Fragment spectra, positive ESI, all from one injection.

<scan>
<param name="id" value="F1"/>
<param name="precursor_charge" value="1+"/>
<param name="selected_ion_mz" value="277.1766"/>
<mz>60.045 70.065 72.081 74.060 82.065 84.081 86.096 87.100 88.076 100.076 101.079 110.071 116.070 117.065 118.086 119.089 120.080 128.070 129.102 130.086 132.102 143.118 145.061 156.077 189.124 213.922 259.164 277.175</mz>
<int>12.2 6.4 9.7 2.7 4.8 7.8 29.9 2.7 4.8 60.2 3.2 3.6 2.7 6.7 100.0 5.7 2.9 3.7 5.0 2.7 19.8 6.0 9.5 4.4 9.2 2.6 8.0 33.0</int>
<ion>"" "C4H8N+" "C4H10N+" "C3H8NO+" "" "C5H10N+ (loss of C7H15NO5)" "C5H12N+ (loss of C7H13NO5)" "" "" "C5H10NO+ (loss of C7H15NO4)" "" "" "" "" "C5H12NO2+ (loss of C7H13NO3)" "" "C8H10N+ (loss of C4H15NO5)" "C6H10NO2+ (loss of C6H15NO3)" "" "C6H12NO2+ (loss of C6H13NO3)" "C6H14NO2+ (loss of C6H11NO3)" "C7H15N2O+ (loss of C5H10O4)" "" "" "" "" "C12H23N2O4+ (loss of H2O)" "C12H25N2O5+ (precursor)"</ion>
</scan>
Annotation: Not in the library, but it fragments like Thr-Ile (CCC(C)C(NC(=O)C(N)C(C)O)C(=O)O) offset by +44.0262 = +C2H4O. Formula C12H24N2O5, [M+H]+. The scaffold is a hypothesis. Retention time: 0.8 min.

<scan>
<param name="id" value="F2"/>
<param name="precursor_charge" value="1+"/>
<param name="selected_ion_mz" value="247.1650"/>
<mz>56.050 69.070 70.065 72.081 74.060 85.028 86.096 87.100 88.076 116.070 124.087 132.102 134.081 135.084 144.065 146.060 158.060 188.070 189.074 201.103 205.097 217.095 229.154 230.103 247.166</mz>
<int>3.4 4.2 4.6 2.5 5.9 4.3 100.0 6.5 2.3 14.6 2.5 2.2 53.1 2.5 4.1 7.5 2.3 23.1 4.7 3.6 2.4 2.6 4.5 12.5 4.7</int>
<ion>"C3H6N+ (loss of C8H17NO4)" "C5H9+ (loss of C6H14N2O4)" "C4H8N+ (loss of C7H15NO4)" "C4H10N+ (loss of C7H13NO4)" "" "" "C5H12N+ (loss of C6H11NO4)" "" "C4H10NO+ (loss of C7H13NO3)" "C5H10NO2+ (loss of C6H13NO2)" "" "C6H14NO2+ (loss of C5H9NO2)" "C5H12NO3+ (loss of C6H11NO)" "" "" "" "" "" "" "" "" "" "" "" "C11H23N2O4+ (precursor)"</ion>
</scan>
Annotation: Level 3: related to the [M+H]+ ion of Leu-met, CSCCC(NC(=O)C(N)CC(C)C)C(=O)O, with +O -S (-15.9772 Da). So [M+H]+ of C11H22N2O4. The link is tentative. Retention time: 1.0 min.

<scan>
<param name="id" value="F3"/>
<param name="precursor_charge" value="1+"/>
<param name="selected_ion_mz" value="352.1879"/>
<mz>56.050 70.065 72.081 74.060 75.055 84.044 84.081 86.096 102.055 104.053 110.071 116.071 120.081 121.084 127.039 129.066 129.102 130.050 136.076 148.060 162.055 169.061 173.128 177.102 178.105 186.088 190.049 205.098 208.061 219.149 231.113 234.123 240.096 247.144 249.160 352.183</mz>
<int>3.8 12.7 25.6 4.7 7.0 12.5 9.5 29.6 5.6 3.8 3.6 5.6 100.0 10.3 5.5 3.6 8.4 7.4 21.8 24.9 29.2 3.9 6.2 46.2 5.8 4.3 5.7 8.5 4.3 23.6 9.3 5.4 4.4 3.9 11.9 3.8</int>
<ion>"" "C4H8N+" "C4H10N+" "C3H8NO+" "C2H7N2O+" "C4H6NO+" "C5H10N+" "C5H12N+" "C4H8NO2+" "" "" "C5H10NO2+" "C8H10N+" "" "C6H7O3+" "" "" "C5H8NO3+" "C8H10NO+" "C5H10NO4+" "C9H8NO2+ (loss of C8H18N2O3)" "" "C8H17N2O2+ (loss of C9H9NO3)" "C10H13N2O+ (loss of C7H13NO4)" "" "C7H12N3O3+ (loss of C10H14O2)" "C10H8NO3+ (loss of C7H18N2O2)" "C11H13N2O2+ (loss of C6H13NO3)" "C10H10NO4+ (loss of C7H16N2O)" "C13H19N2O+ (loss of C4H7NO4)" "C13H15N2O2+ (loss of C4H11NO3)" "C12H16N3O2+ (loss of C5H10O3)" "" "" "C14H21N2O2+ (loss of C3H5NO3)" "C17H26N3O5+ (precursor)"</ion>
</scan>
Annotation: C17H26N3O5+; most likely C17H25N3O5 as [M+H]+. No structure assigned. Retention time: 1.0 min.

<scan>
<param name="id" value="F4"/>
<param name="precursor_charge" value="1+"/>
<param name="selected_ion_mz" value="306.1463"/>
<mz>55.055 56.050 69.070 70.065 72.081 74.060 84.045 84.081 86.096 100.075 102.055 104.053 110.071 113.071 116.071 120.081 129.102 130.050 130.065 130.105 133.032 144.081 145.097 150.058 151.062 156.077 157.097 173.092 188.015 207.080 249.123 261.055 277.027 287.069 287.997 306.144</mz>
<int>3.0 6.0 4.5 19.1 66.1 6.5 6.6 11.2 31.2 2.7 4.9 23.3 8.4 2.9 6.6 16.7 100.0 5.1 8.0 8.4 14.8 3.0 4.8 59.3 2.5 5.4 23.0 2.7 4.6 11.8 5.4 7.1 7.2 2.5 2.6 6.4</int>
<ion>"" "C3H6N+" "C5H9+" "C4H8N+" "C4H10N+" "C3H8NO+" "C4H6NO+" "C5H10N+" "C5H12N+" "" "C4H8NO2+" "C4H10NS+" "C5H8N3+ (loss of C7H16O4S)" "" "C5H10NO2+ (loss of C7H14N2O2S)" "C8H10N+ (loss of C4H14N2O4S)" "" "C5H8NO3+ (loss of C7H16N2OS)" "C9H8N+ (loss of C3H16N2O4S)" "" "C5H9O2S+ (loss of C7H15N3O2)" "" "C6H13N2O2+ (loss of C6H11NO2S)" "C5H12NO2S+ (loss of C7H12N2O2)" "" "C6H10N3O2+ (loss of C6H14O2S)" "C7H13N2O2+ (loss of C5H11NO2S)" "" "" "C7H15N2O3S+ (loss of C5H9NO)" "" "" "" "" "" ""</ion>
</scan>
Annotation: C12H24N3O4S+; most likely C12H23N3O4S as [M+H]+. No structure assigned. Class: Carboxylic acids and derivatives. Retention time: 1.0 min.
Possible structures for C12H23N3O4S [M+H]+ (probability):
  Val-Gly-Met, CSCCC(NC(=O)CNC(=O)C(N)C(C)C)C(=O)O: 0.23
  Gly-Val-Met, CSCCC(NC(=O)C(NC(=O)CN)C(C)C)C(=O)O: 0.10
  something else: 0.67

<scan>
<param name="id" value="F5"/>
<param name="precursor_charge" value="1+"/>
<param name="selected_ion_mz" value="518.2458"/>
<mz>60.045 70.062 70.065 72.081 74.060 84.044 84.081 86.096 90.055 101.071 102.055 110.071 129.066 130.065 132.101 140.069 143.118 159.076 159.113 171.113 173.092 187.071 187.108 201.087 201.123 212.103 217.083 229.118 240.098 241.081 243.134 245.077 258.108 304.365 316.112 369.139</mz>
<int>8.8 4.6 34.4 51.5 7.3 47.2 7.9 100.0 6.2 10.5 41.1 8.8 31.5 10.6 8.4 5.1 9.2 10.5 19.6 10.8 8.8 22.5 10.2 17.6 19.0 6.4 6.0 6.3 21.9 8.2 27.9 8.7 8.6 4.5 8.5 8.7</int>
<ion>"C2H6NO+" "" "C4H8N+" "C4H10N+" "C3H8NO+" "C4H6NO+" "C5H10N+" "C5H12N+" "C3H8NO2+" "C4H9N2O+" "C4H8NO2+" "C5H8N3+" "C5H9N2O2+" "C9H8N+" "C6H14NO2+" "" "C7H15N2O+" "C6H11N2O3+" "C7H15N2O2+" "C8H15N2O2+" "C7H13N2O3+" "C7H11N2O4+" "C8H15N2O3+" "C8H13N2O4+" "C9H17N2O3+" "C9H14N3O3+" "C8H13N2O5+" "C10H17N2O4+" "C10H14N3O4+" "" "C11H19N2O4+" "C9H13N2O6+" "C10H16N3O5+" "" "C12H18N3O7+" "C15H21N4O7+ (loss of C6H15NO3)"</ion>
</scan>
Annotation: C21H36N5O10+; most likely C21H35N5O10 as [M+H]+. No structure assigned. Retention time: 1.3 min.

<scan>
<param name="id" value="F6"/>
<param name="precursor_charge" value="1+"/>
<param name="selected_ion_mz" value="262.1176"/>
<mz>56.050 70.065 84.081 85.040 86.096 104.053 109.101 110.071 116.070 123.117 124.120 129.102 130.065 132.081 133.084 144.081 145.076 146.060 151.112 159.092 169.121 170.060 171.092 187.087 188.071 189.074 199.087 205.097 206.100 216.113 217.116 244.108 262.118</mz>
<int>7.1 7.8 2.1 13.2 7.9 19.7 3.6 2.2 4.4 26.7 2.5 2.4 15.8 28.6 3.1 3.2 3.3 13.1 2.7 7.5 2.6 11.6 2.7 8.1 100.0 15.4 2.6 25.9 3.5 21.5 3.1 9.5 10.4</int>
<ion>"C3H6N+" "C4H8N+ (loss of C9H8N2O3)" "" "C3H5N2O+ (loss of C10H11NO2)" "C5H12N+ (loss of C8H4N2O3)" "" "" "" "C5H10NO2+ (loss of C8H6N2O)" "" "" "" "C9H8N+ (loss of C4H8N2O3)" "C9H10N+ (loss of C4H6N2O3)" "" "" "" "C9H8NO+ (loss of C4H8N2O2)" "" "C10H11N2+ (loss of C3H5NO3)" "" "C11H8NO+ (loss of C2H8N2O2)" "" "C11H11N2O+ (loss of C2H5NO2)" "C11H10NO2+ (loss of C2H6N2O)" "" "" "C11H13N2O2+ (loss of C2H3NO)" "" "C12H14N3O+ (loss of CH2O2)" "" "C13H14N3O2+ (loss of H2O)" "C13H16N3O3+ (precursor)"</ion>
</scan>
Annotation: Composition C13H16N3O3+; not identified further. Class: Carboxylic acids and derivatives. Retention time: 1.6 min.

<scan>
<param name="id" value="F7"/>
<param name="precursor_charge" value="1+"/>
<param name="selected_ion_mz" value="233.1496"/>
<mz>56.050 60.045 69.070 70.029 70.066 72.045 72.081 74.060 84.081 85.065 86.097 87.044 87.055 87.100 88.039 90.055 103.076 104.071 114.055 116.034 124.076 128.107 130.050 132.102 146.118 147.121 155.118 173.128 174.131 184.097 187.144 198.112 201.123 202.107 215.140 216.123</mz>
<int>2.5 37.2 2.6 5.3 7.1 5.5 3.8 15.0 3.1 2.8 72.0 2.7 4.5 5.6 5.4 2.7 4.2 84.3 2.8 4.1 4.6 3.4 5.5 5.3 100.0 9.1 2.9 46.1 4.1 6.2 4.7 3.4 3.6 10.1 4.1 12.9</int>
<ion>"C3H6N+ (loss of C7H15NO4)" "C2H6NO+ (loss of C8H15NO3)" "C5H9+ (loss of C5H12N2O4)" "" "C4H8N+ (loss of C6H13NO4)" "" "C4H10N+ (loss of C6H11NO4)" "C3H8NO+ (loss of C7H13NO3)" "C5H10N+ (loss of C5H11NO4)" "" "C5H12N+ (loss of C5H9NO4)" "" "C3H7N2O+ (loss of C7H14O3)" "" "C3H6NO2+ (loss of C7H15NO2)" "" "" "" "" "" "" "C7H14NO+ (loss of C3H7NO3)" "C5H8NO3+ (loss of C5H13NO)" "C6H14NO2+ (loss of C4H7NO2)" "C7H16NO2+ (loss of C3H5NO2)" "" "C8H15N2O+ (loss of C2H6O3)" "C8H17N2O2+ (loss of C2H4O2)" "" "" "C9H19N2O2+ (loss of CH2O2)" "" "C9H17N2O3+ (loss of CH4O)" "C9H16NO4+ (loss of CH5N)" "C10H19N2O3+ (loss of H2O)" "C10H18NO4+ (loss of NH3)"</ion>
</scan>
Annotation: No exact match. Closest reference: Ser-Ile, CCC(C)C(NC(=O)C(N)CO)C(=O)O ([M+H]+ 219.1339), shifted by +14.0157 (+CH2). That gives C10H20N2O4 ([M+H]+). The scaffold is a hypothesis. Retention time: 1.6 min.

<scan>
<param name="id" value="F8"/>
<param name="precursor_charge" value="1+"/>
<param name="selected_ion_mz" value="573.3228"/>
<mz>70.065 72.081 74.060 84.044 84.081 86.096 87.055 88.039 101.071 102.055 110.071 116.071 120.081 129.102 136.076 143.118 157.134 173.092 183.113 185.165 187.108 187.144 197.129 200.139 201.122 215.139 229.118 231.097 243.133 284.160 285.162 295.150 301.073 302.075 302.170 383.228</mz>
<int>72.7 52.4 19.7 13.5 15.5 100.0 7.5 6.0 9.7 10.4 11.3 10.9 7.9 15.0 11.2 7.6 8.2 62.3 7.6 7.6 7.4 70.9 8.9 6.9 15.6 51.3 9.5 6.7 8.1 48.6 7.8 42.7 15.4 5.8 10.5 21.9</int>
<ion>"C4H8N+" "C4H10N+" "C3H8NO+" "C4H6NO+" "C5H10N+" "C5H12N+" "C3H7N2O+" "C3H6NO2+" "C4H9N2O+" "C4H8NO2+" "C5H8N3+" "C5H10NO2+" "C8H10N+" "" "C8H10NO+" "C7H15N2O+" "C8H17N2O+" "C7H13N2O3+" "C9H15N2O2+" "C10H21N2O+" "C8H15N2O3+" "C9H19N2O2+" "C10H17N2O2+" "C9H18N3O2+" "C9H17N2O3+" "C10H19N2O3+" "C10H17N2O4+" "" "C11H19N2O4+" "C13H22N3O4+" "" "" "" "" "" ""</ion>
</scan>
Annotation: C25H45N6O9+; most likely C25H44N6O9 as [M+H]+. No structure assigned. Retention time: 2.1 min.

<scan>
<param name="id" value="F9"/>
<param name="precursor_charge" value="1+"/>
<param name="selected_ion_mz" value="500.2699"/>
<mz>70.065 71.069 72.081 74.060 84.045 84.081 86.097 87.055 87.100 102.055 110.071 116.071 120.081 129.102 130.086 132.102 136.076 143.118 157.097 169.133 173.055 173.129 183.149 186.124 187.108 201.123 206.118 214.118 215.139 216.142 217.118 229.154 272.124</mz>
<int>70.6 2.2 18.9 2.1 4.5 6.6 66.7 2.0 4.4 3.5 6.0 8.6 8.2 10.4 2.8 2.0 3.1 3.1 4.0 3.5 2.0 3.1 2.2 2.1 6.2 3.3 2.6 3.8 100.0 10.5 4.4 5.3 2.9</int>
<ion>"C4H8N+" "" "C4H10N+" "" "C4H6NO+" "C5H10N+" "C5H12N+" "" "" "" "C5H8N3+" "C5H10NO2+" "C8H10N+" "" "" "" "" "" "" "" "" "" "" "" "C8H15N2O3+" "" "" "" "C10H19N2O3+" "" "C9H17N2O4+" "C11H21N2O3+" ""</ion>
</scan>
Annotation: Composition C22H38N5O8+; not identified further. Retention time: 2.3 min.

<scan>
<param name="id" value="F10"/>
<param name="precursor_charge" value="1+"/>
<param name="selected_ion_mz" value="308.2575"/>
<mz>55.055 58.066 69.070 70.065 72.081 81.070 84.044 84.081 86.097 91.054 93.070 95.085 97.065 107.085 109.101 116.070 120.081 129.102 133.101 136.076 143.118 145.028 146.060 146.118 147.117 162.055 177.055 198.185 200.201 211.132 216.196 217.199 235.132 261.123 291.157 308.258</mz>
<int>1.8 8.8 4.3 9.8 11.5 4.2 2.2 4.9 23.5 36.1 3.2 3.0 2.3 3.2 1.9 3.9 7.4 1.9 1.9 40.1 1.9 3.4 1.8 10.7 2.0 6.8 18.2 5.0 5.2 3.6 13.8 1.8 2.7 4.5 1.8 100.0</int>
<ion>"C4H7+" "C3H8N+" "C5H9+" "C4H8N+" "C4H10N+" "C6H9+" "C4H6NO+" "C5H10N+" "C5H12N+" "C7H7+" "C7H9+" "C7H11+" "C6H9O+" "C8H11+" "C8H13+ (loss of C11H21NO2)" "C5H10NO2+ (loss of C14H24)" "C8H10N+ (loss of C11H24O2)" "" "C10H13+ (loss of C9H21NO2)" "C8H10NO+ (loss of C11H24O)" "" "" "" "C7H16NO2+ (loss of C12H18)" "C11H15+ (loss of C8H19NO2)" "" "" "C12H24NO+ (loss of C7H10O)" "C12H26NO+ (loss of C7H8O)" "" "C12H26NO2+ (loss of C7H8)" "" "" "" "" "C19H34NO2+ (precursor)"</ion>
</scan>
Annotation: Composition C19H34NO2+; not identified further. Retention time: 2.4 min.
Possible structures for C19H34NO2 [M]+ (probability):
  C[N+](C)(CCCCCCCCC(O)CO)Cc1ccccc1 (in silico): 0.15
  C[N+](C)(Cc1ccccc1)CC(O)CCCCCCCCO (in silico): 0.03
  something else: 0.82

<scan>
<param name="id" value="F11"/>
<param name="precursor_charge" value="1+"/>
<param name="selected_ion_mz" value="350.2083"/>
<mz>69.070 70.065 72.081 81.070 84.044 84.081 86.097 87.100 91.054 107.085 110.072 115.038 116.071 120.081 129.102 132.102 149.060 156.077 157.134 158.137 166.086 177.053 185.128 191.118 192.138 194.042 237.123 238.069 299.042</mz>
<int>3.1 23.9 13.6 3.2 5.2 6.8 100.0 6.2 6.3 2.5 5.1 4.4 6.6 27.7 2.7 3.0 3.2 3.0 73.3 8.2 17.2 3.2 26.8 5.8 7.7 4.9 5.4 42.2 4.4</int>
<ion>"" "C4H8N+" "C4H10N+" "" "C4H6NO+" "C5H10N+" "C5H12N+" "" "C7H7+" "" "C5H8N3+" "C5H7O3+" "C5H10NO2+" "C8H10N+" "" "" "" "" "C8H17N2O+ (loss of C10H11NO3)" "" "C9H12NO2+ (loss of C9H16N2O2)" "" "C9H17N2O2+ (loss of C9H11NO2)" "C11H15N2O+ (loss of C7H13NO3)" "C12H18NO+ (loss of C6H10N2O3)" "" "C12H17N2O3+ (loss of C6H11NO)" "" ""</ion>
</scan>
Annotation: C18H28N3O4+; most likely C18H27N3O4 as [M+H]+. No structure assigned. Class: Polypeptides. Retention time: 2.4 min.
Possible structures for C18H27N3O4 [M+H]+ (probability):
  Leu-Ala-Phe, CC(C)CC(N)C(=O)NC(C)C(=O)NC(Cc1ccccc1)C(=O)O: 0.08
  Ala-Ile-Phe, CCC(C)C(NC(=O)C(C)N)C(=O)NC(Cc1ccccc1)C(=O)O: 0.04
  something else: 0.88

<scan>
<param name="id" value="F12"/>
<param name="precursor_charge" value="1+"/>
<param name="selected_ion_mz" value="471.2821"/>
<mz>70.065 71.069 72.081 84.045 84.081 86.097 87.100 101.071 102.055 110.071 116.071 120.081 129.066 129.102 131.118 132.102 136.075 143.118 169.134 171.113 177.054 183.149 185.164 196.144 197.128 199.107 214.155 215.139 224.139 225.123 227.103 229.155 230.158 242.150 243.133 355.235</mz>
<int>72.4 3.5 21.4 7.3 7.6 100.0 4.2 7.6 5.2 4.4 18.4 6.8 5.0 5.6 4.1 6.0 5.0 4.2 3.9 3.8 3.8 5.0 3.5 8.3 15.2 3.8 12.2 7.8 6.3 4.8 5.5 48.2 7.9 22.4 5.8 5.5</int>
<ion>"C4H8N+" "" "C4H10N+" "C4H6NO+" "C5H10N+" "C5H12N+" "" "C4H9N2O+" "C4H8NO2+" "C5H8N3+" "C5H10NO2+" "C8H10N+" "C5H9N2O2+" "" "C6H15N2O+" "C6H14NO2+" "C8H10NO+" "C7H15N2O+" "" "" "" "C10H19N2O+" "" "C10H18N3O+" "C10H17N2O2+" "" "C10H20N3O2+" "C10H19N2O3+" "C11H18N3O2+" "C11H17N2O3+" "C10H15N2O4+" "C11H21N2O3+" "" "C11H20N3O3+" "C11H19N2O4+" ""</ion>
</scan>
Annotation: C22H39N4O7+; most likely C22H38N4O7 as [M+H]+. No structure assigned. Retention time: 2.4 min.

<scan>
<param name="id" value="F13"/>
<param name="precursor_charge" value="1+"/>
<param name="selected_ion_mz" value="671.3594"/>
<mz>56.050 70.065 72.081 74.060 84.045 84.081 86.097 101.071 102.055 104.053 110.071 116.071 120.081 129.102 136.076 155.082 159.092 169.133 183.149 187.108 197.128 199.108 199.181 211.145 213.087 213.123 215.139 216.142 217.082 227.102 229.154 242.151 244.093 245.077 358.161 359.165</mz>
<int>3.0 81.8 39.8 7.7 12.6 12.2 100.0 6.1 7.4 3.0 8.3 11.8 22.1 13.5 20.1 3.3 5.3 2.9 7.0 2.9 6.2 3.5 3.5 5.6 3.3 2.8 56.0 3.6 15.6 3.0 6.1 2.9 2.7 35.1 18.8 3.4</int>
<ion>"" "C4H8N+" "C4H10N+" "C3H8NO+" "C4H6NO+" "C5H10N+" "C5H12N+" "C4H9N2O+" "C4H8NO2+" "" "C5H8N3+" "C5H10NO2+" "C8H10N+" "" "C8H10NO+" "" "C10H11N2+" "" "C10H19N2O+" "" "C10H17N2O2+" "" "" "C11H19N2O2+" "" "" "C10H19N2O3+" "" "" "" "C11H21N2O3+" "" "" "" "C15H24N3O7+" ""</ion>
</scan>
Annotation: Composition C30H51N6O11+; not identified further. Class: Polypeptides. Retention time: 2.5 min.

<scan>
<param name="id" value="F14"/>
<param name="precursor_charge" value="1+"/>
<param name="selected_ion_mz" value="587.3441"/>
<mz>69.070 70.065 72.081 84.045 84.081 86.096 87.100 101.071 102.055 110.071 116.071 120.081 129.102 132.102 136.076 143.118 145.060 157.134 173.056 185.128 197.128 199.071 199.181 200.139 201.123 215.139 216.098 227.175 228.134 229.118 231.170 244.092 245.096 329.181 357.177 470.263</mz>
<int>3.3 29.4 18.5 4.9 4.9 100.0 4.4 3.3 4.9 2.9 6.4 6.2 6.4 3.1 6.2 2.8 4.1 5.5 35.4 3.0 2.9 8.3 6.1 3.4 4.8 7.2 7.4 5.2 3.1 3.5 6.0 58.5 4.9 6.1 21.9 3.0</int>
<ion>"" "C4H8N+" "C4H10N+" "C4H6NO+" "C5H10N+" "C5H12N+" "" "" "C4H8NO2+" "" "C5H10NO2+" "C8H10N+" "" "" "C8H10NO+" "" "C5H9N2O3+" "C8H17N2O+" "C6H9N2O4+" "" "" "C8H11N2O4+" "C11H23N2O+" "" "C9H17N2O3+" "C10H19N2O3+" "C8H14N3O4+" "C12H23N2O2+" "" "" "C11H23N2O3+" "C9H14N3O5+" "" "" "C15H25N4O6+" ""</ion>
</scan>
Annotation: C26H47N6O9+; most likely C26H46N6O9 as [M+H]+. No structure assigned. Class: Carboxylic acids and derivatives. Retention time: 2.5 min.

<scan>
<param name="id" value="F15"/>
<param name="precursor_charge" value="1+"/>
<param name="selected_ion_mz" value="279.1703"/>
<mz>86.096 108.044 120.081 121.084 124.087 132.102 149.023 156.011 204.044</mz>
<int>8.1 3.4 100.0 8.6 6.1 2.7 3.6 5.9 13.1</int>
<ion>"C5H12N+ (loss of C10H11NO3)" "" "C8H10N+ (loss of C7H13NO3)" "" "" "" "" "" ""</ion>
</scan>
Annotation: C15H23N2O3+; most likely C15H22N2O3 as [M+H]+. No structure assigned. Class: Carboxylic acids and derivatives. Retention time: 2.8 min.
Possible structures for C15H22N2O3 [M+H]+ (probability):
  H-Phe-Leu-OH, CC(C)CC(NC(=O)C(N)Cc1ccccc1)C(=O)O: 0.06
  Phenylalanylisoleucine, CCC(C)C(NC(=O)C(N)Cc1ccccc1)C(=O)O: 0.04
  something else: 0.90

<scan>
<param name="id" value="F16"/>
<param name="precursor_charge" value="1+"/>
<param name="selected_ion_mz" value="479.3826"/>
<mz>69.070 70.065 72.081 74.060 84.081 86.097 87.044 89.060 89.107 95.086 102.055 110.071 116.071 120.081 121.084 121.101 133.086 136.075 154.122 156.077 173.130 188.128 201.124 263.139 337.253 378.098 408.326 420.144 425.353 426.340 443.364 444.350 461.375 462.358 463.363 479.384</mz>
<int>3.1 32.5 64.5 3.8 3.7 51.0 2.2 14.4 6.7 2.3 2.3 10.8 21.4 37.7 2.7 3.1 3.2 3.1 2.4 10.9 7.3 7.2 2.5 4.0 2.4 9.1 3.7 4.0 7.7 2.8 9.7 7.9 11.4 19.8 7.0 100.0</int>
<ion>"C5H9+" "C4H8N+" "C4H10N+" "C3H8NO+" "C5H10N+" "C5H12N+" "" "" "C4H13N2+" "" "" "" "C5H10NO2+" "C8H10N+" "" "C9H13+" "" "C8H10NO+" "" "" "" "C9H18NO3+" "" "C14H19N2O3+" "" "" "C28H42NO+ (loss of H9NO3)" "" "C28H45N2O+ (loss of 3 H2O)" "" "C28H47N2O2+ (loss of 2 H2O)" "C28H46NO3+ (loss of H2O + NH3)" "C28H49N2O3+ (loss of H2O)" "C28H48NO4+ (loss of NH3)" "" "C28H51N2O4+ (precursor)"</ion>
</scan>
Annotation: Composition C28H51N2O4+; not identified further. Retention time: 3.1 min.

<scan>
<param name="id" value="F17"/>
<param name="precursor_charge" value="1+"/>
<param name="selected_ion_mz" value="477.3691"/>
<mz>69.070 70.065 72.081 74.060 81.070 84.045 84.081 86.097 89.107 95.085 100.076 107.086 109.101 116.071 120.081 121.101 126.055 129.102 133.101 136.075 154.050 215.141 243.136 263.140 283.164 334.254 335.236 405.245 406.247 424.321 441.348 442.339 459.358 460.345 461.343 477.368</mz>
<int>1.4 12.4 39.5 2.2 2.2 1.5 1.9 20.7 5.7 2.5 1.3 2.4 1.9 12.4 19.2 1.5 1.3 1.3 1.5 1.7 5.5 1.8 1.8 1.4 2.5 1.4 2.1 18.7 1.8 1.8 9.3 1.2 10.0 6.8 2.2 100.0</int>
<ion>"" "C4H8N+" "C4H10N+" "C3H8NO+" "C6H9+" "" "C5H10N+" "C5H12N+" "C4H13N2+" "C7H11+" "" "C8H11+" "C8H13+" "C5H10NO2+" "C8H10N+" "" "" "" "" "C8H10NO+" "C7H8NO3+" "" "C16H19O2+" "" "C14H23N2O4+ (loss of C14H26)" "" "" "" "" "C28H42NO2+ (loss of 2 H2O + NH3)" "C28H45N2O2+ (loss of 2 H2O)" "" "C28H47N2O3+ (loss of H2O)" "" "" "C28H49N2O4+ (precursor)"</ion>
</scan>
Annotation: C28H49N2O4+; most likely C28H48N2O4 as [M+H]+. No structure assigned. Retention time: 3.2 min.

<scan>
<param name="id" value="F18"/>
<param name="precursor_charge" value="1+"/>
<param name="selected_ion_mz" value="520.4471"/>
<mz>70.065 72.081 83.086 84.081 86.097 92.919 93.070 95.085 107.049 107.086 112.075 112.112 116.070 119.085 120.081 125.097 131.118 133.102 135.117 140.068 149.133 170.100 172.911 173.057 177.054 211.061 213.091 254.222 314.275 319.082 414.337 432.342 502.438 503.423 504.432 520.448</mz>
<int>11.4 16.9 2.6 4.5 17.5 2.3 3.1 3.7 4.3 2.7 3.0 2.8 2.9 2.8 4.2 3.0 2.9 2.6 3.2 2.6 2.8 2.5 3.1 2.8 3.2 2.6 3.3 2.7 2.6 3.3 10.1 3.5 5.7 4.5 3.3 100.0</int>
<ion>"C4H8N+" "C4H10N+" "C6H11+" "C5H10N+" "C5H12N+" "" "C7H9+" "C7H11+" "C7H7O+" "C8H11+" "C6H10NO+" "C7H14N+" "C5H10NO2+" "C9H11+" "C8H10N+" "C8H13O+" "C6H15N2O+" "C10H13+" "C10H15+" "" "C11H17+" "" "" "" "C10H9O3+" "" "C14H13O2+" "C14H28N3O+" "" "" "" "" "C31H56N3O2+ (loss of H2O)" "C31H55N2O3+ (loss of NH3)" "C31H56N2O3+•" "C31H58N3O3+ (precursor)"</ion>
</scan>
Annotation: Best ion formula, uncertain: C31H58N3O3+. Retention time: 3.5 min.

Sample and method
Organism or sample type: Mus musculus
MS platform: Q Exactive
Preparation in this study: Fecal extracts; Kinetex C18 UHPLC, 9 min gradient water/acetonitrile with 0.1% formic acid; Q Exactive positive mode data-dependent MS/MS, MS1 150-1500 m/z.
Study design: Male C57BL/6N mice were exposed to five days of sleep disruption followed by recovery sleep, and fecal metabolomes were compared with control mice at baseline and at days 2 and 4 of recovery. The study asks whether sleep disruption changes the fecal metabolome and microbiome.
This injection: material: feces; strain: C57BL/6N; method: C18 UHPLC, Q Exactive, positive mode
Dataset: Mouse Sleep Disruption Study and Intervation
Tags: Sleep Disruption
